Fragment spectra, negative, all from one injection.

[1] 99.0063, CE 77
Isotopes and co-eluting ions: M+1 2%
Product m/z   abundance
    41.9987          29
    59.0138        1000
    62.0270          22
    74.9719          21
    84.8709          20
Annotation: Not annotated. It comes off at 7.3 min.

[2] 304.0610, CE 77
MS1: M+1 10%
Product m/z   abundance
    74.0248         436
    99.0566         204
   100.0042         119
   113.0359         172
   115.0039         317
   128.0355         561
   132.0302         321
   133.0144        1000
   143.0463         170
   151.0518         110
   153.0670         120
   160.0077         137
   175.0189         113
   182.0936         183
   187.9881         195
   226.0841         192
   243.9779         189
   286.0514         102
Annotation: Ion C10H14N3O6S-, likely [M-H]- of C10H15N3O6S; structure open. Class: Carboxylic acids and derivatives. It comes off at 7.2 min.
Fragment ions: m/z 286.0514 C10H12N3O5S- (loss of H2O); m/z 226.0841 C9H12N3O4- (loss of CH2O2S); m/z 182.0936 C8H12N3O2- (loss of C2H2O4S); m/z 175.0189 C5H7N2O3S- (loss of C5H7NO3); m/z 160.0077 C5H6NO3S- (loss of C5H8N2O3); m/z 153.0670 C7H9N2O2- (loss of C3H5NO4S); m/z 151.0518 C7H7N2O2- (loss of C3H7NO4S); m/z 143.0463 C5H7N2O3- (loss of C5H7NO3S); m/z 133.0144 C4H5O5- (loss of C6H9N3OS); m/z 132.0302 C4H6NO4- (loss of C6H8N2O2S); m/z 128.0355 C5H6NO3- (loss of C5H8N2O3S); m/z 115.0039 C4H3O4- (loss of C6H11N3O2S); m/z 113.0359 C4H5N2O2- (loss of C6H9NO4S); m/z 100.0042 C3H2NO3-; m/z 99.0566 C4H7N2O-; m/z 74.0248 C2H4NO2-

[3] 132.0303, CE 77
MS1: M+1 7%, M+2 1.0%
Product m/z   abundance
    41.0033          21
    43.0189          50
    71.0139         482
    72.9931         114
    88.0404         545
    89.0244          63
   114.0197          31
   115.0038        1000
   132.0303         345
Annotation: The ion is C4H6NO4-. Class: Carboxylic acids and derivatives. It comes off at 7.4 min.
Fragment ions: m/z 132.0303 C4H6NO4- (precursor); m/z 115.0038 C4H3O4- (loss of NH3); m/z 89.0244 C3H5O3- (loss of HNCO); m/z 88.0404 C3H6NO2- (loss of CO2); m/z 72.9931 C2HO3- (loss of C2H5NO); m/z 71.0139 C3H3O2- (loss of CH3NO2); m/z 43.0189 C2H3O- (loss of C2H3NO3)

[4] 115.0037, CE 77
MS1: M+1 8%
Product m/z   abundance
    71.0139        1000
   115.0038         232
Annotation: The ion is C4H3O4-. This ion alone may not settle the call. It comes off at 7.2 min.
Fragment ions: m/z 115.0038 C4H3O4- (precursor); m/z 71.0139 C3H3O2- (loss of CO2)

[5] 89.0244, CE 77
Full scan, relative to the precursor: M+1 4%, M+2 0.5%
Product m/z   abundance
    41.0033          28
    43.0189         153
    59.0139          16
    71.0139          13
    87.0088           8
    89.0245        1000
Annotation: The ion is C3H5O3-. It comes off at 7.3 min.
Fragment ions: m/z 89.0245 C3H5O3- (precursor); m/z 71.0139 C3H3O2- (loss of H2O); m/z 59.0139 C2H3O2- (loss of CH2O); m/z 43.0189 C2H3O- (loss of CH2O2); m/z 41.0033 C2HO- (loss of CH4O2)

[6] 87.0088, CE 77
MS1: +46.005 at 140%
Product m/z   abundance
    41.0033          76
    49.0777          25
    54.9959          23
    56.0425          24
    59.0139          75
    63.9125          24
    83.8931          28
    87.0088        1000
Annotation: The ion is C3H3O3-. It comes off at 7.1 min.
Fragment ions: m/z 87.0088 C3H3O3- (precursor); m/z 59.0139 C2H3O2- (loss of CO); m/z 41.0033 C2HO- (loss of CH2O2)

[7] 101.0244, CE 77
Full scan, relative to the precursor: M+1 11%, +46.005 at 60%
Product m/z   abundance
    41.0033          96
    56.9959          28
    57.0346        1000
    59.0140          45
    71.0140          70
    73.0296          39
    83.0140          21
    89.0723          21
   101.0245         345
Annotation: The ion is C4H5O3-. It comes off at 7.2 min.
Fragment ions: m/z 101.0245 C4H5O3- (precursor); m/z 71.0140 C3H3O2- (loss of CH2O); m/z 59.0140 C2H3O2- (loss of C2H2O); m/z 57.0346 C3H5O- (loss of CO2); m/z 41.0033 C2HO- (loss of C2H4O2)

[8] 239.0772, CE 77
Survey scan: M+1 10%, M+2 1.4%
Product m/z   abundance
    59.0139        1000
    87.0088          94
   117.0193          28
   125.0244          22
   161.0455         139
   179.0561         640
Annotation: The ion is C8H15O8-. Class: Organooxygen compounds. It comes off at 7.1 min.
Fragment ions: m/z 179.0561 C6H11O6- (loss of C2H4O2); m/z 161.0455 C6H9O5- (loss of C2H6O3); m/z 87.0088 C3H3O3- (loss of C5H12O5); m/z 59.0139 C2H3O2- (loss of C6H12O6)

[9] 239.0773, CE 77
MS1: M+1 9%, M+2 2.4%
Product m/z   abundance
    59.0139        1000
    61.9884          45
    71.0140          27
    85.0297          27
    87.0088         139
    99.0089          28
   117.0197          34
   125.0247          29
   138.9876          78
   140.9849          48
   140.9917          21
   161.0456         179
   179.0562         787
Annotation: The ion is C8H15O8-. Class: Organooxygen compounds. It comes off at 7.2 min.
Fragment ions: m/z 179.0562 C6H11O6- (loss of C2H4O2); m/z 161.0456 C6H9O5- (loss of C2H6O3); m/z 138.9876 C2H3O7- (loss of C6H12O); m/z 87.0088 C3H3O3- (loss of C5H12O5); m/z 59.0139 C2H3O2- (loss of C6H12O6)

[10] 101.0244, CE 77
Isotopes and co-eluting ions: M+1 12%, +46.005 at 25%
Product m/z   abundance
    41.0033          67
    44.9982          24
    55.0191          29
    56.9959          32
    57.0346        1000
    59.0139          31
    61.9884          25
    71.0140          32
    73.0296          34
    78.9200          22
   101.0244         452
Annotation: The ion is C4H5O3-. It comes off at 7.4 min.
Fragment ions: m/z 101.0244 C4H5O3- (precursor); m/z 57.0346 C3H5O- (loss of CO2); m/z 41.0033 C2HO- (loss of C2H4O2)

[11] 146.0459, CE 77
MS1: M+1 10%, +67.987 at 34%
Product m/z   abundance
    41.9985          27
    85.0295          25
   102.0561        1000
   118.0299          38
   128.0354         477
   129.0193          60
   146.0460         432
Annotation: The ion is C5H8NO4-. Class: Carboxylic acids and derivatives. It comes off at 7.2 min.
Fragment ions: m/z 146.0460 C5H8NO4- (precursor); m/z 129.0193 C5H5O4- (loss of NH3); m/z 128.0354 C5H6NO3- (loss of H2O); m/z 102.0561 C4H8NO2- (loss of CO2)

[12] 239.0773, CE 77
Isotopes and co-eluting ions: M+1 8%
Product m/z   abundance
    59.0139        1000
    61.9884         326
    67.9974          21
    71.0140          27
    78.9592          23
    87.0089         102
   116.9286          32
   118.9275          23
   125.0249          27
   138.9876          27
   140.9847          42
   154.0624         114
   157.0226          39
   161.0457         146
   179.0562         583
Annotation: The ion is C8H15O8-. It comes off at 7.4 min.
Fragment ions: m/z 179.0562 C6H11O6- (loss of C2H4O2); m/z 161.0457 C6H9O5- (loss of C2H6O3); m/z 87.0089 C3H3O3- (loss of C5H12O5); m/z 59.0139 C2H3O2- (loss of C6H12O6)

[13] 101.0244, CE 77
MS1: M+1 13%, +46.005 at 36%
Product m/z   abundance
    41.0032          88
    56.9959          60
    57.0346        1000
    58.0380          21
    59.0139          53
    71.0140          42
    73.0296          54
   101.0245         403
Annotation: The ion is C4H5O3-. It comes off at 7.3 min.
Fragment ions: m/z 101.0245 C4H5O3- (precursor); m/z 73.0296 C3H5O2- (loss of CO); m/z 71.0140 C3H3O2- (loss of CH2O); m/z 59.0139 C2H3O2- (loss of C2H2O); m/z 57.0346 C3H5O- (loss of CO2); m/z 41.0032 C2HO- (loss of C2H4O2)

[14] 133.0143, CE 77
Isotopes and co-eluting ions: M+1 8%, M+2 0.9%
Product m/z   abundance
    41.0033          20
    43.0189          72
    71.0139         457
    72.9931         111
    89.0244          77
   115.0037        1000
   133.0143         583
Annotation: C4H6O5, seen as [M-H]-. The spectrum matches Malic acid, O=C(O)CC(O)C(=O)O (MSI level 2). Isomers are not excluded. Class: Organic acids and derivatives > Hydroxy acids and derivatives. It comes off at 7.3 min.
Fragment ions: m/z 133.0143 C4H5O5- (precursor); m/z 115.0037 C4H3O4- (loss of H2O); m/z 89.0244 C3H5O3- (loss of CO2); m/z 72.9931 C2HO3- (loss of C2H4O2); m/z 71.0139 C3H3O2- (loss of CH2O3); m/z 43.0189 C2H3O- (loss of C2H2O4); m/z 41.0033 C2HO- (loss of C2H4O4)

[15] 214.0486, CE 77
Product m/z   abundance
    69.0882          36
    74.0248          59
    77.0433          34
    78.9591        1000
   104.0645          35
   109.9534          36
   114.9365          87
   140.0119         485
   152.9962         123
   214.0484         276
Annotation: The ion is C5H13NO6P-. Class: Glycerophospholipids. It comes off at 7.2 min.
Fragment ions: m/z 214.0484 C5H13NO6P- (precursor); m/z 152.9962 C3H6O5P- (loss of C2H7NO); m/z 140.0119 C2H7NO4P- (loss of C3H6O2); m/z 78.9591 O3P- (loss of C5H13NO3); m/z 74.0248 C2H4NO2- (loss of C3H9O4P)

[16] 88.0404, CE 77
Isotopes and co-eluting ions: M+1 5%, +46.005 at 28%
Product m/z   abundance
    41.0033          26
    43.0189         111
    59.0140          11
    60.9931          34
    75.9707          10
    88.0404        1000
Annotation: The ion is C3H6NO2-. Possibly formed in the source. It comes off at 7.4 min.
Fragment ions: m/z 88.0404 C3H6NO2- (precursor); m/z 59.0140 C2H3O2- (loss of CH3N); m/z 43.0189 C2H3O- (loss of CH3NO); m/z 41.0033 C2HO- (loss of CH5NO)

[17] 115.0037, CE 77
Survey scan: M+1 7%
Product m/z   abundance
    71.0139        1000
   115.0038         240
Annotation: The ion is C4H3O4-. It comes off at 7.3 min.
Fragment ions: m/z 115.0038 C4H3O4- (precursor); m/z 71.0139 C3H3O2- (loss of CO2)

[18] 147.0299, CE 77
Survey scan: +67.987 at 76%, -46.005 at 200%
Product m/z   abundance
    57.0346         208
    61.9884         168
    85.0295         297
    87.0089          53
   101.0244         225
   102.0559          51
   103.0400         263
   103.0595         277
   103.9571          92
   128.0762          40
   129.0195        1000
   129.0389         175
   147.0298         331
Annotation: [M-H]- of 2-Hydroxyglutaric acid (C5H8O5); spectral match. O=C(O)CCC(O)C(=O)O The spectrum does not separate it from 3-Hydroxyglutaric acid (O=C(O)CC(O)CC(=O)O). Class: Organic acids and derivatives > Hydroxy acids and derivatives. It comes off at 7.2 min.
Fragment ions: m/z 147.0298 C5H7O5- (precursor); m/z 129.0195 C5H5O4- (loss of H2O); m/z 103.0400 C4H7O3- (loss of CO2); m/z 101.0244 C4H5O3- (loss of CH2O2); m/z 85.0295 C4H5O2- (loss of CH2O3); m/z 57.0346 C3H5O- (loss of C2H2O4)

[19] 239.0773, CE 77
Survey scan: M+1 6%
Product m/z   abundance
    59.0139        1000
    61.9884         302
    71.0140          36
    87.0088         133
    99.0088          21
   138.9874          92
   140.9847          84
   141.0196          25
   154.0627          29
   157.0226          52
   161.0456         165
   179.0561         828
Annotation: The ion is C8H15O8-. It comes off at 7.3 min.
Fragment ions: m/z 179.0561 C6H11O6- (loss of C2H4O2); m/z 161.0456 C6H9O5- (loss of C2H6O3); m/z 87.0088 C3H3O3- (loss of C5H12O5); m/z 59.0139 C2H3O2- (loss of C6H12O6)

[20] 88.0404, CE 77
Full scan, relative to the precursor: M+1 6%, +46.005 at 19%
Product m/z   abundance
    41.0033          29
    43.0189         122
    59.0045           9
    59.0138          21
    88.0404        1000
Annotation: The ion is C3H6NO2-. Possibly formed in the source. It comes off at 7.3 min.
Fragment ions: m/z 88.0404 C3H6NO2- (precursor); m/z 59.0138 C2H3O2- (loss of CH3N); m/z 43.0189 C2H3O- (loss of CH3NO); m/z 41.0033 C2HO- (loss of CH5NO)

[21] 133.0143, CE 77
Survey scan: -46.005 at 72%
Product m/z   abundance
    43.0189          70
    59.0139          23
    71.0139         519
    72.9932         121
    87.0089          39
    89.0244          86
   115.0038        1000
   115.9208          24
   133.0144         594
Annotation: C4H6O5, seen as [M-H]-. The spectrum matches Malic acid, O=C(O)CC(O)C(=O)O (MSI level 2). Class: Organic acids and derivatives > Hydroxy acids and derivatives. It comes off at 7.1 min.
Fragment ions: m/z 133.0144 C4H5O5- (precursor); m/z 115.0038 C4H3O4- (loss of H2O); m/z 89.0244 C3H5O3- (loss of CO2); m/z 87.0089 C3H3O3- (loss of CH2O2); m/z 72.9932 C2HO3- (loss of C2H4O2); m/z 71.0139 C3H3O2- (loss of CH2O3); m/z 59.0139 C2H3O2- acetate or sugar cross-ring ion; m/z 43.0189 C2H3O- (loss of C2H2O4)

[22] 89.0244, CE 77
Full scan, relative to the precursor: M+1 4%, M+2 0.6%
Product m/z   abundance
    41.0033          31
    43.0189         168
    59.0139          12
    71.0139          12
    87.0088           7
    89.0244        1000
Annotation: The ion is C3H5O3-. It comes off at 7.2 min.
Fragment ions: m/z 89.0244 C3H5O3- (precursor); m/z 71.0139 C3H3O2- (loss of H2O); m/z 59.0139 C2H3O2- (loss of CH2O); m/z 43.0189 C2H3O- (loss of CH2O2); m/z 41.0033 C2HO- (loss of CH4O2)

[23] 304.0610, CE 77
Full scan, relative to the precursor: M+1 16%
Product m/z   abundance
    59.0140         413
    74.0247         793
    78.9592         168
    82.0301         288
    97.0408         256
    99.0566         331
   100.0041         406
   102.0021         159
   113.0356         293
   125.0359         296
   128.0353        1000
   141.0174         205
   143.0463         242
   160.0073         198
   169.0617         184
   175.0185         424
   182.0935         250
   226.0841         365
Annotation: Ion C10H14N3O6S-, likely [M-H]- of C10H15N3O6S; structure open. Class: Carboxylic acids and derivatives. It comes off at 7.3 min.
Fragment ions: m/z 226.0841 C9H12N3O4- (loss of CH2O2S); m/z 182.0935 C8H12N3O2- (loss of C2H2O4S); m/z 175.0185 C5H7N2O3S- (loss of C5H7NO3); m/z 169.0617 C7H9N2O3- (loss of C3H5NO3S); m/z 160.0073 C5H6NO3S- (loss of C5H8N2O3); m/z 143.0463 C5H7N2O3- (loss of C5H7NO3S); m/z 141.0174 C4H3N3O3-•; m/z 128.0353 C5H6NO3- (loss of C5H8N2O3S); m/z 125.0359 C5H5N2O2- (loss of C5H9NO4S); m/z 113.0356 C4H5N2O2- (loss of C6H9NO4S); m/z 102.0021 C3H4NOS-; m/z 100.0041 C3H2NO3-; m/z 99.0566 C4H7N2O-; m/z 97.0408 C4H5N2O-; m/z 82.0301 C4H4NO-; m/z 74.0247 C2H4NO2-; m/z 59.0140 C2H3O2-

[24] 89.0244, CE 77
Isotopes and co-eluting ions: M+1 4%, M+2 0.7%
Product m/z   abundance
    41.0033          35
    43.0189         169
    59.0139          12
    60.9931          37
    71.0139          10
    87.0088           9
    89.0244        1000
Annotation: The ion is C3H5O3-. It comes off at 7.4 min.
Fragment ions: m/z 89.0244 C3H5O3- (precursor); m/z 71.0139 C3H3O2- (loss of H2O); m/z 60.9931 CHO3- (loss of C2H4); m/z 59.0139 C2H3O2- (loss of CH2O); m/z 43.0189 C2H3O- (loss of CH2O2); m/z 41.0033 C2HO- (loss of CH4O2)

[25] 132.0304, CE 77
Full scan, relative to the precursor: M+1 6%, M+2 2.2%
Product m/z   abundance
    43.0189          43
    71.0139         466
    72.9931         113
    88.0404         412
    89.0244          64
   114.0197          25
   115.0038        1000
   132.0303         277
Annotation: The ion is C4H6NO4-. Class: Carboxylic acids and derivatives. It comes off at 7.3 min.
Fragment ions: m/z 132.0303 C4H6NO4- (precursor); m/z 115.0038 C4H3O4- (loss of NH3); m/z 89.0244 C3H5O3- (loss of HNCO); m/z 88.0404 C3H6NO2- (loss of CO2); m/z 72.9931 C2HO3- (loss of C2H5NO); m/z 71.0139 C3H3O2- (loss of CH3NO2); m/z 43.0189 C2H3O- (loss of C2H3NO3)

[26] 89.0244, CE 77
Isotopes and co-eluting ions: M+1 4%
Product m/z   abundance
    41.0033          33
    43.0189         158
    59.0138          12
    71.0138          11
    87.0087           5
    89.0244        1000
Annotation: The ion is C3H5O3-. Possibly formed in the source. It comes off at 7.3 min.
Fragment ions: m/z 89.0244 C3H5O3- (precursor); m/z 71.0138 C3H3O2- (loss of H2O); m/z 59.0138 C2H3O2- (loss of CH2O); m/z 43.0189 C2H3O- (loss of CH2O2); m/z 41.0033 C2HO- (loss of CH4O2)

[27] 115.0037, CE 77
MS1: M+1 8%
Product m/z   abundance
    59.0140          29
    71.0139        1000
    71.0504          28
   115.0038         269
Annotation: The ion is C4H3O4-. It comes off at 7.4 min.
Fragment ions: m/z 115.0038 C4H3O4- (precursor); m/z 71.0139 C3H3O2- (loss of CO2)

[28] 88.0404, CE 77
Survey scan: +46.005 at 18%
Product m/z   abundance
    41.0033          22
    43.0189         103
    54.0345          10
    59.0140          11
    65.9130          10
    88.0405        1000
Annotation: The ion is C3H6NO2-. Possibly formed in the source. It comes off at 7.2 min.
Fragment ions: m/z 88.0405 C3H6NO2- (precursor); m/z 59.0140 C2H3O2- (loss of CH3N); m/z 43.0189 C2H3O- (loss of CH3NO); m/z 41.0033 C2HO- (loss of CH5NO)

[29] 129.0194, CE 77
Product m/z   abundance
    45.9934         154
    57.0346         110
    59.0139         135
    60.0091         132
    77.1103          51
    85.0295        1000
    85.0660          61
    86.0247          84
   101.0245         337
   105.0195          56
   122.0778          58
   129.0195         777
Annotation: Ion C5H5O4-, likely [M-H]- of C5H6O4; structure open. It comes off at 7.1 min.
Fragment ions: m/z 129.0195 C5H5O4- (precursor); m/z 101.0245 C4H5O3- (loss of CO); m/z 85.0295 C4H5O2- (loss of CO2); m/z 59.0139 C2H3O2- (loss of C3H2O2); m/z 57.0346 C3H5O- (loss of C2O3)
Structure candidates for C5H6O4 [M-H]-, most likely first: 3-hydroxy-3-methyloxolane-2,5-dione, CC1(O)CC(=O)OC1=O (9%); Acetylpyruvic acid, CC(=O)CC(=O)C(=O)O (4%); 2,5-dioxopentanoic acid, O=CCCC(=O)C(=O)O (3%); none of these (84%)

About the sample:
Source: Mus musculus
Acquired on: Thermo orbitrap exploris 240
This injection: genotype: MBC knockout; material: differentiated brown adipocytes; treatment: 13C-labelled BCAA (Leu, Ile, Val) tracer; time: 24 h; chromatography: HILIC; ACQUITY UPLC BEH Amide (100 × 2.1mm, 1.7um); Cell
Title: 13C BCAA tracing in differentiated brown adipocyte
